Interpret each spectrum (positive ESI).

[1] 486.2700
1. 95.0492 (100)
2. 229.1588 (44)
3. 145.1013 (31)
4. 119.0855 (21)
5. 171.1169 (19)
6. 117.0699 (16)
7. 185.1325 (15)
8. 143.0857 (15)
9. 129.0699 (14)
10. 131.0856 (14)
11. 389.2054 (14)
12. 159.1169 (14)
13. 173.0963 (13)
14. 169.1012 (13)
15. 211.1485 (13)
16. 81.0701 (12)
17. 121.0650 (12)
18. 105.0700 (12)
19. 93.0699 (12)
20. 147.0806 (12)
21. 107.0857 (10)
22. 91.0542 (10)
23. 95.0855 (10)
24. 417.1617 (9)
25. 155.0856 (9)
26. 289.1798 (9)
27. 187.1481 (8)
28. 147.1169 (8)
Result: Peaks explained: 229.1588 C16H21O+, 145.1013 C11H13+, 119.0855 C9H11+, 95.0492 C6H7O+. Likely formula C24H36O9 ([M+NH4]+, ion C24H40NO9+). Retention time: 5.4 min.

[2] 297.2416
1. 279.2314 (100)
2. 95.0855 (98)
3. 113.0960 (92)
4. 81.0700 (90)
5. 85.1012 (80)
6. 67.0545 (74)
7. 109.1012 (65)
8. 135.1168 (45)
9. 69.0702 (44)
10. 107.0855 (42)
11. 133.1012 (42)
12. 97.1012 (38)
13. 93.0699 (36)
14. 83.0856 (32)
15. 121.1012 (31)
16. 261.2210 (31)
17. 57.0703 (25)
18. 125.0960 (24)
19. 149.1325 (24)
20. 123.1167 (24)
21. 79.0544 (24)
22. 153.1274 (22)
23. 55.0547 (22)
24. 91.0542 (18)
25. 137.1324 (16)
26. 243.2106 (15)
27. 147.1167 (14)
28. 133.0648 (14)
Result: Fragments: 279.2314 C18H31O2+, 109.1012 C8H13+, 95.0855 C7H11+, 85.1012 C6H13+, 81.0700 C6H9+, 67.0545 C5H7+. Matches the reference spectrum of FA 18:2;O: C18H32O3, ion [M+H]+. Only the carbons, unsaturation and extra oxygens of the chain are known. Class: fatty acid. Retention time: 5.1 min.

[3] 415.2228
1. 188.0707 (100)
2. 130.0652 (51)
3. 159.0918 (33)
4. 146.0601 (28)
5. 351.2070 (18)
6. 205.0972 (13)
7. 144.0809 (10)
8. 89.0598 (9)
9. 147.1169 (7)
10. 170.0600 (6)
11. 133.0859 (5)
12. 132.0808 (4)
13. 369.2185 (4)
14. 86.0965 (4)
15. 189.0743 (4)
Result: Peaks explained: 188.0707 C11H10NO2+, 130.0652 C9H8N+. Likely formula C23H30N2O5 ([M+H]+, ion C23H31N2O5+). Class: Carboxylic acids and derivatives. Retention time: 5.3 min.

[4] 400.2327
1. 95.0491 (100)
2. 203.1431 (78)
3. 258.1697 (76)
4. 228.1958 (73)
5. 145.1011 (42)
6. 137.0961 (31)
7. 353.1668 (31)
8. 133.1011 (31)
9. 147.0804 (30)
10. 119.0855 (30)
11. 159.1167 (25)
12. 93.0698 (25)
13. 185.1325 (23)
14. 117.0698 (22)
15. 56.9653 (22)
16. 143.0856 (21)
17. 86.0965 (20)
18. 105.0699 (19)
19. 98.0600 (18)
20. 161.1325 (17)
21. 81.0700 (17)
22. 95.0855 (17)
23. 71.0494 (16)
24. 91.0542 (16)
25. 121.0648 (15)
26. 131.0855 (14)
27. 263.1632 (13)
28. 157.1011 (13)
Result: Assigned ions: 258.1697 C13H24NO4+, 203.1431 C14H19O+, 95.0491 C6H7O+. Ion formula C20H34NO7+; adduct and structure open. Retention time: 5.2 min.

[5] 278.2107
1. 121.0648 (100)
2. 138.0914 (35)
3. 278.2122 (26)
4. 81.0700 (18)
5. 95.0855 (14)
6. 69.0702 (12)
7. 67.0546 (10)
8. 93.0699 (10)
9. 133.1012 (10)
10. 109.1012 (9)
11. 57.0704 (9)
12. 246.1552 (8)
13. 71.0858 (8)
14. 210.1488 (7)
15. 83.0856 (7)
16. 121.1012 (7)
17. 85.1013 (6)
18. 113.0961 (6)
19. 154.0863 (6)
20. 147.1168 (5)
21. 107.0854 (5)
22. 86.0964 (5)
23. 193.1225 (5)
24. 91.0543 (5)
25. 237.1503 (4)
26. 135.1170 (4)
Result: Fragments: 138.0914 C8H12NO+, 121.0648 C8H9O+, 95.0855 C7H11+, 81.0700 C6H9+, 69.0702 C5H9+, 67.0546 C5H7+. Likely formula C17H27NO2 ([M+H]+, ion C17H28NO2+). Class: Phenols. Retention time: 5.4 min.
Ranked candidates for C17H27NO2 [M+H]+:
N-[2-(4-hydroxyphenyl)ethyl]nonanamide, CCCCCCCCC(=O)NCCc1ccc(O)cc1 (in silico) 0.14
CC(C)CCCCCC(=O)NCCc1ccc(O)cc1 (in silico) 0.09
none of these 0.77

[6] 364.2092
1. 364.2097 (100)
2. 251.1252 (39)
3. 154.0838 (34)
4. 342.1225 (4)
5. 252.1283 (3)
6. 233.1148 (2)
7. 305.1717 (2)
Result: Assigned ions: 305.1717 C16H26NaO4+, 251.1252 C12H20NaO4+, 233.1148 C12H18NaO3+, 154.0838 C6H13NNaO2+. Likely formula C18H31NO5 ([M+Na]+, ion C18H31NNaO5+). Class: Carboxylic acids and derivatives. Retention time: 5.1 min.

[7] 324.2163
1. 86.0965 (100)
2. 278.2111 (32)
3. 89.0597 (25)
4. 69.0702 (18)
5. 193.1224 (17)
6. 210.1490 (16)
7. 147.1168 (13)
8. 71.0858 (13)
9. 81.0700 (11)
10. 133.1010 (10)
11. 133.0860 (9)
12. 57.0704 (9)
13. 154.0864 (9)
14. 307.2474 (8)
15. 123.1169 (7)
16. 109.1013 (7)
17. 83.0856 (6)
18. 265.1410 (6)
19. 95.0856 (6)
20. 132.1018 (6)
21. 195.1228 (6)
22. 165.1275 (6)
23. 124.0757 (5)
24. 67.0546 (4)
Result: Fragments: 278.2111 C17H28NO2+, 210.1490 C12H20NO2+, 193.1224 C12H17O2+, 147.1168 C11H15+, 86.0965 C5H12N+, 69.0702 C5H9+. Likely formula C18H29NO4 ([M+H]+, ion C18H30NO4+). Class: Carboxylic acids and derivatives. Retention time: 5.3 min.
Ranked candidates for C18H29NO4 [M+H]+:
JA-L-Ile, CCC=CCC1C(=O)CCC1CC(=O)NC(C(=O)O)C(C)CC 0.32
CCC=CCC1C(=O)CCC1CC(=O)NC(CC(C)C)C(=O)O 0.05
none of these 0.63

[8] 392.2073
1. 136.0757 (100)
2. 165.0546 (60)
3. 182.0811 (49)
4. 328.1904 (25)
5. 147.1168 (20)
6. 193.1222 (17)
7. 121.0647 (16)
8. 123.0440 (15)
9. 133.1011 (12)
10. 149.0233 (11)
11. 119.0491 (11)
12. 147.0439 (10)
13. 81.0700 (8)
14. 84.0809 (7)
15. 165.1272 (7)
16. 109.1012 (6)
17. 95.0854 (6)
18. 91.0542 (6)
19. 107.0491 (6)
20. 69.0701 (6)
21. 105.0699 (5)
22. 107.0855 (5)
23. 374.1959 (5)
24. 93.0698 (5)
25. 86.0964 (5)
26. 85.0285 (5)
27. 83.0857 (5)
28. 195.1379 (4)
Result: Fragment formulas: 193.1222 C12H17O2+, 182.0811 C9H12NO3+, 165.0546 C9H9O3+, 136.0757 C8H10NO+, 123.0440 C7H7O2+, 121.0647 C8H9O+. Level 3: related to FA 12:2 amide of tyrosine, with +O2 (+31.9898 Da). (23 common, 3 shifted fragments) So [M+H]+ of C21H29NO6. The scaffold is a hypothesis. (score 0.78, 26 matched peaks). Retention time: 4.7 min.

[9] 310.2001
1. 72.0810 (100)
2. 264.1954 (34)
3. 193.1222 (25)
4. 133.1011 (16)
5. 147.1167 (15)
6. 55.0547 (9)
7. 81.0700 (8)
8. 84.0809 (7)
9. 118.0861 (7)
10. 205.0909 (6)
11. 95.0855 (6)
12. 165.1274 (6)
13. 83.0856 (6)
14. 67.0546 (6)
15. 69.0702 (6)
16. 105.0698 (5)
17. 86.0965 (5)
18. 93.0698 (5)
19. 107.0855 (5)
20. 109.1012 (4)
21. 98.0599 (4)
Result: Assigned ions: 264.1954 C16H26NO2+, 193.1222 C12H17O2+, 72.0810 C4H10N+, 55.0547 C4H7+. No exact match. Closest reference: FA 12:2 amide of valine ([M+H]+ 296.2220), shifted by +13.9793 (+O -H2). 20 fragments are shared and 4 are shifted. Ion C17H28NO4+, neutral C17H27NO4. The formula is firmer than the structure. Retention time: 5.1 min.

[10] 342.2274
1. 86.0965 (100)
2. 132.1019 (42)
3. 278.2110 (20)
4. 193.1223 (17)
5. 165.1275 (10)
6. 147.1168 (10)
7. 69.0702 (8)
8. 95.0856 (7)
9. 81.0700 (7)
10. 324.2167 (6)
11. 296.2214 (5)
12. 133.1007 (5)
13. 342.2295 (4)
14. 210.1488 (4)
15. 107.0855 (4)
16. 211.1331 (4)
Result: Main product ions: 193.1223 C12H17O2+, 132.1019 C6H14NO2+, 86.0965 C5H12N+, 69.0702 C5H9+. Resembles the [M+H]+ spectrum of FA 12:2 amide of leucine (m/z 310.2377); the precursor differs by +O2. (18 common, 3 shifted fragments) That gives C18H31NO5 ([M+H]+). The link is tentative. Retention time: 4.9 min.

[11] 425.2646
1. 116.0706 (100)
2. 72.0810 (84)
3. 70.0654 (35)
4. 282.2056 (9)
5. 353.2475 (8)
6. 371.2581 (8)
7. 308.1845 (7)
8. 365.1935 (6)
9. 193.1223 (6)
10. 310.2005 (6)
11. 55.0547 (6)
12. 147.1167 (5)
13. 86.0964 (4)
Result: Assigned ions: 308.1845 C17H26NO4+, 282.2056 C16H28NO3+, 193.1223 C12H17O2+, 116.0706 C5H10NO2+, 72.0810 C4H10N+, 70.0654 C4H8N+. Likely formula C22H36N2O6 ([M+H]+, ion C22H37N2O6+). Class: Carboxylic acids and derivatives. Retention time: 4.7 min.
Ranked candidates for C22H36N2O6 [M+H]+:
CC(C)C(NC(=O)CC1CCC(=O)C1CCCCCO)C(=O)N1CCCC1C(=O)O (in silico) 0.10
none of these 0.90

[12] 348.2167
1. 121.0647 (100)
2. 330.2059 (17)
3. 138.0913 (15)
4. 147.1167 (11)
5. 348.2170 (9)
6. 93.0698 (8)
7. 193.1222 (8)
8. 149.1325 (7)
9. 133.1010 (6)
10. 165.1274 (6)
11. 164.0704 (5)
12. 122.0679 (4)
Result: Peaks explained: 330.2059 C20H28NO3+, 147.1167 C11H15+, 138.0913 C8H12NO+, 121.0647 C8H9O+. Likely formula C20H29NO4 ([M+H]+, ion C20H30NO4+). Retention time: 5.0 min.

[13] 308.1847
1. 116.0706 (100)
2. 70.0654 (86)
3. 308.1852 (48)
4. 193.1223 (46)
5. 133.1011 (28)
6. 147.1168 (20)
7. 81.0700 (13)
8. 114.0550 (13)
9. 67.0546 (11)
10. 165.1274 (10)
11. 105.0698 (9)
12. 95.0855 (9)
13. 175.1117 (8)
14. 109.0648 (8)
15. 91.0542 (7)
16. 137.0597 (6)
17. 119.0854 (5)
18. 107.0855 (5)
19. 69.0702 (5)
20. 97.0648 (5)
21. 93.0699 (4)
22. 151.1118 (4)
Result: Likely formula C17H25NO4 ([M+H]+, ion C17H26NO4+). Class: Carboxylic acids and derivatives. Retention time: 4.8 min.
Ranked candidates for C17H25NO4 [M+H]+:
CCC=CCC1C(=O)CCC1CC(=O)N1CCCC1C(=O)O (in silico) 0.10
none of these 0.90

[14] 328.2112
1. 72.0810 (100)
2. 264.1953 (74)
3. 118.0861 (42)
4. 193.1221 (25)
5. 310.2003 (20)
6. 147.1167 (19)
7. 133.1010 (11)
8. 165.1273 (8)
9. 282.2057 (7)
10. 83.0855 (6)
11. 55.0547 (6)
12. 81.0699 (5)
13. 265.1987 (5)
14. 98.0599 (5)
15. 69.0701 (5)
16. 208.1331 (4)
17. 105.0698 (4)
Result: Main product ions: 264.1953 C16H26NO2+, 193.1221 C12H17O2+, 118.0861 C5H12NO2+, 72.0810 C4H10N+. Ion formula C17H30NO5+; adduct and structure open. Retention time: 5.1 min.

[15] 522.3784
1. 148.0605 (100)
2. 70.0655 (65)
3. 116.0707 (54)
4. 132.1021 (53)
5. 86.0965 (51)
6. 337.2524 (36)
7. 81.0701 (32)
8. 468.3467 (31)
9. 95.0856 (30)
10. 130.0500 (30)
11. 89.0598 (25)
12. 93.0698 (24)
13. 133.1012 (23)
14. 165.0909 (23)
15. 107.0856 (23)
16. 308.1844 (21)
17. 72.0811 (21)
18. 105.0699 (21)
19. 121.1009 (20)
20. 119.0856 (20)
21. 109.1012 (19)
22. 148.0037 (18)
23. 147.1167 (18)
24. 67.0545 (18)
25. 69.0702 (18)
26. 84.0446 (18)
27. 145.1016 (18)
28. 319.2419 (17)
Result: Fragments: 148.0605 C5H10NO4+, 70.0655 C4H8N+. Likely formula C30H51NO6 ([M+H]+, ion C30H52NO6+). Class: Steroids and steroid derivatives. Retention time: 5.2 min.

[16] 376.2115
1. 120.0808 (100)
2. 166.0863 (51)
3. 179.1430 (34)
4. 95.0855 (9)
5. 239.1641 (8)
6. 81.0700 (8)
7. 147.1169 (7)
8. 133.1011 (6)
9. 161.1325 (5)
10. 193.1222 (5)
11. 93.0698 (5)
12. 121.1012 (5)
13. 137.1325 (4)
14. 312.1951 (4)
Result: Fragments: 179.1430 C12H19O+, 166.0863 C9H12NO2+, 120.0808 C8H10N+. Likely formula C21H29NO5 ([M+H]+, ion C21H30NO5+). Class: Carboxylic acids and derivatives. Retention time: 5.2 min.

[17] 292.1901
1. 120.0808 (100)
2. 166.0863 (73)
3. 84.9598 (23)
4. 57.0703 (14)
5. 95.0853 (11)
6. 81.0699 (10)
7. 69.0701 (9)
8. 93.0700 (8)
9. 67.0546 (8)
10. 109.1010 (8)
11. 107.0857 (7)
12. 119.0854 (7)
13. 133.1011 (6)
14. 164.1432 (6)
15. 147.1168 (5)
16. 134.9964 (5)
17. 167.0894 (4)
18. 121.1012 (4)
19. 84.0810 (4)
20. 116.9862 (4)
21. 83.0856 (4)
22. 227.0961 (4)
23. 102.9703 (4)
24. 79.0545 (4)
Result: Fragment formulas: 166.0863 C9H12NO2+, 120.0808 C8H10N+. Level 3: C17H25NO3 | [M+H]+ | Phe-C8:0 or isomer | CCCCCCCC(=O)NC(Cc1ccccc1)C(=O)O. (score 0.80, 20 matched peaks). Retention time: 5.3 min.

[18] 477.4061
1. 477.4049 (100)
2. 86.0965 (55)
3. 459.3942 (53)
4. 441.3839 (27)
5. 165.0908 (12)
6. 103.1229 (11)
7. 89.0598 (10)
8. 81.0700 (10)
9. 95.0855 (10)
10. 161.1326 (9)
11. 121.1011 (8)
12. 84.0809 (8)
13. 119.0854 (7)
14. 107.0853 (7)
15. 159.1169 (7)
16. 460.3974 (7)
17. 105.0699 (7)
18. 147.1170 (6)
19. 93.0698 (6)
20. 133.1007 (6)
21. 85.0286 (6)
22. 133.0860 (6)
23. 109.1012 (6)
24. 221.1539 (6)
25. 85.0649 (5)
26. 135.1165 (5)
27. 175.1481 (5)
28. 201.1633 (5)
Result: Fragment formulas: 459.3942 C29H51N2O2+, 441.3839 C29H49N2O+, 165.0908 C10H13O2+, 103.1229 C5H15N2+, 86.0965 C5H12N+, 81.0700 C6H9+. Likely formula C29H52N2O3 ([M+H]+, ion C29H53N2O3+). Class: Steroids and steroid derivatives. Retention time: 5.0 min.
Ranked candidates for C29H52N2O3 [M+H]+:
CC(CCC(=O)NCCCCCN)C1CCC2C3CC(O)C4CC(O)CCC4(C)C3CCC12C (in silico) 0.19
none of these 0.81

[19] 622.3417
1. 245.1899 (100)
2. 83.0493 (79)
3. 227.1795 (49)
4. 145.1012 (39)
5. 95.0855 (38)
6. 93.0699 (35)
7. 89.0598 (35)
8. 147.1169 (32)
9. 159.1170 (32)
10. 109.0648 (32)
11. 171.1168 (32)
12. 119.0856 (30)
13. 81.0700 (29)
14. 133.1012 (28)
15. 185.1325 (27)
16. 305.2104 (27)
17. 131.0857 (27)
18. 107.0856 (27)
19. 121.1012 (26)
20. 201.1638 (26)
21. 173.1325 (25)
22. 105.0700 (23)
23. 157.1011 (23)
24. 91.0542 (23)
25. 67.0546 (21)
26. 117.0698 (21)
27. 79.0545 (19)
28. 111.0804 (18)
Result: Assigned ions: 245.1899 C17H25O+, 227.1795 C17H23+, 83.0493 C5H7O+. Likely formula C29H48O13 ([M+NH4]+, ion C29H52NO13+). Retention time: 5.3 min.

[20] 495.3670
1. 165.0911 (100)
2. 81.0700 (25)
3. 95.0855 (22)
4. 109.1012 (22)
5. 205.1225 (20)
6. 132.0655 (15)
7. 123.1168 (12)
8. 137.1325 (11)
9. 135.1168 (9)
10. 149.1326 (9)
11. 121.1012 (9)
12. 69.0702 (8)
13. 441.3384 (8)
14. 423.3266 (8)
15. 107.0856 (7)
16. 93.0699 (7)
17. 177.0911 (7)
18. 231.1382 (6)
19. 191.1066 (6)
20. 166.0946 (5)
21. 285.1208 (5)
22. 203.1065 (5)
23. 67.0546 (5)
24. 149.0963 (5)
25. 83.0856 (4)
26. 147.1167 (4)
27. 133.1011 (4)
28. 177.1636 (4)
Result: Fragments: 205.1225 C13H17O2+, 165.0911 C10H13O2+, 123.1168 C9H15+, 109.1012 C8H13+, 95.0855 C7H11+, 81.0700 C6H9+. Likely formula C29H50O6 ([M+H]+, ion C29H51O6+). Class: Prenol lipids. Retention time: 5.2 min.

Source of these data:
Organism: Homo sapiens
Instrument: Q Exactive
Study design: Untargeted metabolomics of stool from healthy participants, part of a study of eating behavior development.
Sample: extract: ethanol-water (9:1); method: C18 RP-UHPLC, Q Exactive, positive mode; clinical group: healthy; material: stool
Study: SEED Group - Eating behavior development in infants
